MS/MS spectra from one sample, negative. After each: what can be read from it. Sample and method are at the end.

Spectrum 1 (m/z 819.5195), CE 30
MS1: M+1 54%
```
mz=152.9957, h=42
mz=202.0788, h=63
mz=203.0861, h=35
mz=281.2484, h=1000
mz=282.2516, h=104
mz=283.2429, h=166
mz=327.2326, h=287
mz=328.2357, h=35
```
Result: Lipid: PG 18:1_22:6 (C46H77O10P, [M-H]-). Eluted at 0.6 min.
Peak formulas, by exact mass: 327.2326 C22H31O2-; 283.2429 C21H31-; 281.2484 C18H33O2-; 152.9957 C3H6O5P-

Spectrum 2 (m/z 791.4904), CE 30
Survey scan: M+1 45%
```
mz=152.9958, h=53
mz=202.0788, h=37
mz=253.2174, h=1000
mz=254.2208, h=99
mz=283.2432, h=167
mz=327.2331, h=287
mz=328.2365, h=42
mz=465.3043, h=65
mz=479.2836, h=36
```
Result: Lipid: PG 16:1_22:6 (C44H73O10P, [M-H]-). Chain lengths come from the fragments; sn-positions and double-bond positions are open. Eluted at 0.6 min.
Peak formulas, by exact mass: 327.2331 C22H31O2-; 283.2432 C21H31-; 253.2174 C16H29O2-; 152.9958 C3H6O5P-

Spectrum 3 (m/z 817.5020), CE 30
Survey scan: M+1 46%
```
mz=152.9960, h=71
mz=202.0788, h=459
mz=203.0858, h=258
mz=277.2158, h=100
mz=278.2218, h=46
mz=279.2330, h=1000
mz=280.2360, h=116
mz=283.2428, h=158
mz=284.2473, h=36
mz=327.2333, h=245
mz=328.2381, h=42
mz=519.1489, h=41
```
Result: Head-group and chain ions give phosphatidylglycerol (or its isomer BMP): PG 18:2_22:6, C46H75O10P, [M-H]-. Eluted at 0.6 min.
Peak formulas, by exact mass: 327.2333 C22H31O2-; 283.2428 C21H31-; 279.2330 C18H31O2-; 152.9960 C3H6O5P-

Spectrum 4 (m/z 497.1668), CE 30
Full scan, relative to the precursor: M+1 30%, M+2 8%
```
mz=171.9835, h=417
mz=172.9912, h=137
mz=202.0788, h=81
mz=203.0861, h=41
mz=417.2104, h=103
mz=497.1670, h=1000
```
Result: Ion C24H33O7S2-, likely [M-H]- of C24H34O7S2; structure open. Class: Benzene and substituted derivatives. Eluted at 0.6 min.
Possible structures for C24H34O7S2 [M-H]- (probability): 4-dodecyl-2-(4-sulfophenoxy)benzenesulfonic acid, CCCCCCCCCCCCc1ccc(S(=O)(=O)O)c(Oc2ccc(S(=O)(=O)O)cc2)c1, p=18%; 3-dodecyl-4-(4-sulfophenoxy)benzenesulfonic acid, CCCCCCCCCCCCc1cc(S(=O)(=O)O)ccc1Oc1ccc(S(=O)(=O)O)cc1, p=5%; 5-dodecyl-2-(4-sulfophenoxy)benzenesulfonic acid, CCCCCCCCCCCCc1ccc(Oc2ccc(S(=O)(=O)O)cc2)c(S(=O)(=O)O)c1, p=5%; 2-dodecyl-6-(4-sulfophenoxy)benzenesulfonic acid, CCCCCCCCCCCCc1cccc(Oc2ccc(S(=O)(=O)O)cc2)c1S(=O)(=O)O, p=5%; other, p=67%
Peak formulas, by exact mass: 497.1670 C24H33O7S2- (precursor); 417.2104 C24H33O4S- loss of SO3; 172.9912 C6H5O4S-; 171.9835 C6H4O4S-•

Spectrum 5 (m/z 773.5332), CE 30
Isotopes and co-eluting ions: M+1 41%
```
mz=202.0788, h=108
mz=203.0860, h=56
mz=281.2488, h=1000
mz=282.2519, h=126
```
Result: phosphatidylglycerol (or its isomer BMP); PG 18:1_18:1; C42H79O10P; [M-H]-. Eluted at 0.6 min.
Peak formulas, by exact mass: 281.2488 C18H33O2-

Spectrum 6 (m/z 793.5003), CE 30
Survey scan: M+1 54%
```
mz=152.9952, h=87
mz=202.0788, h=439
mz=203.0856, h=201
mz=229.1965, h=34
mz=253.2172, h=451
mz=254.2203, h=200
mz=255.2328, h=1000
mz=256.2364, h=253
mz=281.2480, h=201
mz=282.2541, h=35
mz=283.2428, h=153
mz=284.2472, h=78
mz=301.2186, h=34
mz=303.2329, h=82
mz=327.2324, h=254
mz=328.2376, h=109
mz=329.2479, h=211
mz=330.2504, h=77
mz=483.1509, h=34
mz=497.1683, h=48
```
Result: PG 38:6, C44H75O10P, [M-H]-; phosphatidylglycerol (or its isomer BMP) by its class-specific fragments. Eluted at 0.6 min.
Peak formulas, by exact mass: 329.2479 C22H33O2-; 327.2324 C22H31O2-; 303.2329 C20H31O2-; 283.2428 C21H31-; 281.2480 C18H33O2-; 255.2328 C16H31O2-; 253.2172 C16H29O2-; 152.9952 C3H6O5P-

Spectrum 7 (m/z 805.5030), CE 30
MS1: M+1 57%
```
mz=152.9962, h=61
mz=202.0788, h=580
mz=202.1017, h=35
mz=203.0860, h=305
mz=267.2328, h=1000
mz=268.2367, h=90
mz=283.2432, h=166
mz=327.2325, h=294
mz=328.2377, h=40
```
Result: phosphatidylglycerol (or its isomer BMP); PG 17:1_22:6; C45H75O10P; [M-H]-. Double-bond positions are not determined. Eluted at 0.6 min.
Peak formulas, by exact mass: 327.2325 C22H31O2-; 283.2432 C21H31-; 267.2328 C17H31O2-; 152.9962 C3H6O5P-

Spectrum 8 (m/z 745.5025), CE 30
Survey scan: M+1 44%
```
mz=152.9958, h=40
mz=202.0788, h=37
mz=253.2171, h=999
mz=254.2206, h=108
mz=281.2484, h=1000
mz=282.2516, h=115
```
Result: Fragments are those of a phosphatidylglycerol (or its isomer BMP). Mass fits PG 16:1_18:1, C40H75O10P, as [M-H]-. Chain lengths come from the fragments; sn-positions and double-bond positions are open. Eluted at 0.6 min.
Peak formulas, by exact mass: 281.2484 C18H33O2-; 253.2171 C16H29O2-

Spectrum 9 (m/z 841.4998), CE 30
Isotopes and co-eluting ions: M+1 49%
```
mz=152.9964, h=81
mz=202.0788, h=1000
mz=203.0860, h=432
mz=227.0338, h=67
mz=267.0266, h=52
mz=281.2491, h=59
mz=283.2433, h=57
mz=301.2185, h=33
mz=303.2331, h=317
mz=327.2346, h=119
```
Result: Tentative composition C46H75NaO10P-. Eluted at 0.6 min.
Peak formulas, by exact mass: 303.2331 C20H31O2-; 283.2433 C21H31-; 281.2491 C18H33O2-

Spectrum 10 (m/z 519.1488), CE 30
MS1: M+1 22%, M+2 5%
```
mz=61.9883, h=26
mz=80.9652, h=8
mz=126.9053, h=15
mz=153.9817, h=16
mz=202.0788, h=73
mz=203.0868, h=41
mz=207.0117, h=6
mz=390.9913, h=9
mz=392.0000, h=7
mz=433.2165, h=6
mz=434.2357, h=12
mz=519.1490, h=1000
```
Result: The ion is C24H32NaO7S2-. Another ion of the same compound would help confirm this. Eluted at 0.7 min.
Peak formulas, by exact mass: 519.1490 C24H32NaO7S2- (precursor); 390.9913 C15H12NaO7S2-; 207.0117 C10H7O3S-; 80.9652 HO3S-

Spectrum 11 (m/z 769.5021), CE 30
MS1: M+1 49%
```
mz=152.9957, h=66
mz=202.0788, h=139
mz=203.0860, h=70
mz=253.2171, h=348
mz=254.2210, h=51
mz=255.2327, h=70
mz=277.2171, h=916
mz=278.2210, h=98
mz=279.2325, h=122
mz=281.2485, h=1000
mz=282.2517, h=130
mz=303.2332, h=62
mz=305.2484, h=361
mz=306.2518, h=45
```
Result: Lipid: PG 36:4 (C42H75O10P, [M-H]-). Only the total of carbons and double bonds is known. Eluted at 0.7 min.
Peak formulas, by exact mass: 305.2484 C20H33O2-; 303.2332 C20H31O2-; 281.2485 C18H33O2-; 279.2325 C18H31O2-; 277.2171 C18H29O2-; 255.2327 C16H31O2-; 253.2171 C16H29O2-; 152.9957 C3H6O5P-

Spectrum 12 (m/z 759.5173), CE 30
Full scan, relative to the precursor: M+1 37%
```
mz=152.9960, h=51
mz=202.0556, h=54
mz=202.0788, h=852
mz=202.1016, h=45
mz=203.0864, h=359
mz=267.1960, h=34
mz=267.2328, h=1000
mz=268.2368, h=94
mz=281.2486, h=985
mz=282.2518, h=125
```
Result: PG 17:1_18:1, C41H77O10P, [M-H]-; phosphatidylglycerol (or its isomer BMP) by its class-specific fragments. Eluted at 0.7 min.
Peak formulas, by exact mass: 281.2486 C18H33O2-; 267.2328 C17H31O2-; 152.9960 C3H6O5P-

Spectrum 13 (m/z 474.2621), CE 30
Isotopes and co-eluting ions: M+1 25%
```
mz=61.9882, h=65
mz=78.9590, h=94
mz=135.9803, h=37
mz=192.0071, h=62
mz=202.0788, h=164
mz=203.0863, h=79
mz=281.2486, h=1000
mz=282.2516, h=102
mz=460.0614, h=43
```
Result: Best formula C23H42NO7P as [M-H]-; not identified further. Eluted at 0.7 min.
Peak formulas, by exact mass: 281.2486 C18H33O2-; 192.0071 C5H7NO5P-; 78.9590 O3P-

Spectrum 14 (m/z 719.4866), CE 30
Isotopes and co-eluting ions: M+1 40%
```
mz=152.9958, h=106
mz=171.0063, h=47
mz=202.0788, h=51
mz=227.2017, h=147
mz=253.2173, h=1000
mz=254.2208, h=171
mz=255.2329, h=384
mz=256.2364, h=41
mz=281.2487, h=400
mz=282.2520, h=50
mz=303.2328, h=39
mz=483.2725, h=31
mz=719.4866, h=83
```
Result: Fragments are those of a phosphatidylglycerol (or its isomer BMP). Mass fits PG 32:1, C38H73O10P, as [M-H]-. Eluted at 0.8 min.
Peak formulas, by exact mass: 719.4866 C38H72O10P- (precursor); 281.2487 C18H33O2-; 255.2329 C16H31O2-; 253.2173 C16H29O2-; 227.2017 C14H27O2-; 171.0063 C3H8O6P-; 152.9958 C3H6O5P-

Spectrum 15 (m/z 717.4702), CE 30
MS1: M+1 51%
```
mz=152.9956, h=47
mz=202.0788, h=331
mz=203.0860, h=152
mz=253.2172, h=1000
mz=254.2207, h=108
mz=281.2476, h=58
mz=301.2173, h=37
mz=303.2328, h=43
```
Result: Lipid: PG 16:1_16:1 (C38H71O10P, [M-H]-). Eluted at 0.8 min.
Peak formulas, by exact mass: 303.2328 C20H31O2-; 281.2476 C18H33O2-; 253.2172 C16H29O2-; 152.9956 C3H6O5P-

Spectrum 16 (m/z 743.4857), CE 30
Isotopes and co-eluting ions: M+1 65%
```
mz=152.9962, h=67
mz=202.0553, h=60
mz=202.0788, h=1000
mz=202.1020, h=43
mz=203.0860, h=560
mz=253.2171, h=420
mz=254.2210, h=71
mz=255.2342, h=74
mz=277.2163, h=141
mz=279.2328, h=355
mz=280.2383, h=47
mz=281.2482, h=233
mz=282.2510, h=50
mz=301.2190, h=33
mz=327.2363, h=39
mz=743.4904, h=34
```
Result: PG 16:1_18:2, C40H73O10P, [M-H]-; phosphatidylglycerol (or its isomer BMP) by its class-specific fragments. Eluted at 0.8 min.
Peak formulas, by exact mass: 743.4904 C40H72O10P- (precursor); 281.2482 C18H33O2-; 279.2328 C18H31O2-; 277.2163 C18H29O2-; 253.2171 C16H29O2-; 152.9962 C3H6O5P-

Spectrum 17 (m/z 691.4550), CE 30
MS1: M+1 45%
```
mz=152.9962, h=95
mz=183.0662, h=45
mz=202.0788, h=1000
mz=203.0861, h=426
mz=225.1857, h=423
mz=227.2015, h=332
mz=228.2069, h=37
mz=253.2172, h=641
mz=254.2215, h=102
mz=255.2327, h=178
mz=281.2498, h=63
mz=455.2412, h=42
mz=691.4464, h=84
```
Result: [M-H]- of PG 30:1, C36H69O10P (rule-based lipid annotation). Eluted at 0.8 min.
Peak formulas, by exact mass: 455.2412 C20H40O9P-; 255.2327 C16H31O2-; 253.2172 C16H29O2-; 227.2015 C14H27O2-; 225.1857 C14H25O2-; 183.0662 C9H11O4-; 152.9962 C3H6O5P-

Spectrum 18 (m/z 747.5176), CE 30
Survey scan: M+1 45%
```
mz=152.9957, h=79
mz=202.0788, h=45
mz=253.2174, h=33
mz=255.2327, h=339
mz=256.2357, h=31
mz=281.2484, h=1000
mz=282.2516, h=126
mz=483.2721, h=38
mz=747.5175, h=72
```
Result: [M-H]- of PG 16:0_18:1, C40H77O10P (rule-based lipid annotation). Eluted at 0.8 min.
Peak formulas, by exact mass: 747.5175 C40H76O10P- (precursor); 281.2484 C18H33O2-; 255.2327 C16H31O2-; 152.9957 C3H6O5P-

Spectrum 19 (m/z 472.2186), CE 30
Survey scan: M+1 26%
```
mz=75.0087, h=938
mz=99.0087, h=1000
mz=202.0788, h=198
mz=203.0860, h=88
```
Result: Formula C22H35NO10 ([M-H]-), rings plus double bonds: 6. No structure assigned. Eluted at 0.8 min.
Peak formulas, by exact mass: 99.0087 C4H3O3-; 75.0087 C2H3O3-

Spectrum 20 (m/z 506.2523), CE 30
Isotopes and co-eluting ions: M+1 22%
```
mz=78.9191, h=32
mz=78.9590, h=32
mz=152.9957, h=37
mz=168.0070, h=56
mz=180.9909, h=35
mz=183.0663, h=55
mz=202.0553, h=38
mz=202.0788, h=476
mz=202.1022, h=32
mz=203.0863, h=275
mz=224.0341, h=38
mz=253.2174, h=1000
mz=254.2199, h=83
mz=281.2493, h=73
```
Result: Formula C23H42NO9P ([M-H]-), rings plus double bonds: 4. No structure assigned. Eluted at 0.8 min.
Peak formulas, by exact mass: 281.2493 C18H33O2-; 253.2174 C16H29O2-; 183.0663 C9H11O4-; 168.0070 C3H7NO5P-

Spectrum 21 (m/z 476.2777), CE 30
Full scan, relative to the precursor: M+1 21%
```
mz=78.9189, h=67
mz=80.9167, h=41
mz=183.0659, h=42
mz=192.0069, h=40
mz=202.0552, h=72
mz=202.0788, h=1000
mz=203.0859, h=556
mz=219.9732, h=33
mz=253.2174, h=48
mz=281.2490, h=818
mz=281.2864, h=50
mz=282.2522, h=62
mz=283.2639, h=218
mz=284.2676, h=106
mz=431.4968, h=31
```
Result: Tentative composition C23H43NO7P-. Eluted at 0.9 min.
Peak formulas, by exact mass: 283.2639 C18H35O2-; 281.2490 C18H33O2-; 253.2174 C16H29O2-; 183.0659 C9H11O4-

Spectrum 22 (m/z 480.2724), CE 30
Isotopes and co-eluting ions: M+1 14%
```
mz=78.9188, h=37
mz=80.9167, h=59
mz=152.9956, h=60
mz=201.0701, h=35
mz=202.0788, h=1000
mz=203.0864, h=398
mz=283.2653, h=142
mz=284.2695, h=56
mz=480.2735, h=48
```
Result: Level 4: C22H44NO8P | [M-H]-. Eluted at 0.9 min.
Peak formulas, by exact mass: 480.2735 C22H43NO8P- (precursor); 283.2653 C18H35O2-; 152.9956 C3H6O5P-

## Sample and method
Instrument: Thermo Orbitrap Exploris 120
Run type: pooled QC
This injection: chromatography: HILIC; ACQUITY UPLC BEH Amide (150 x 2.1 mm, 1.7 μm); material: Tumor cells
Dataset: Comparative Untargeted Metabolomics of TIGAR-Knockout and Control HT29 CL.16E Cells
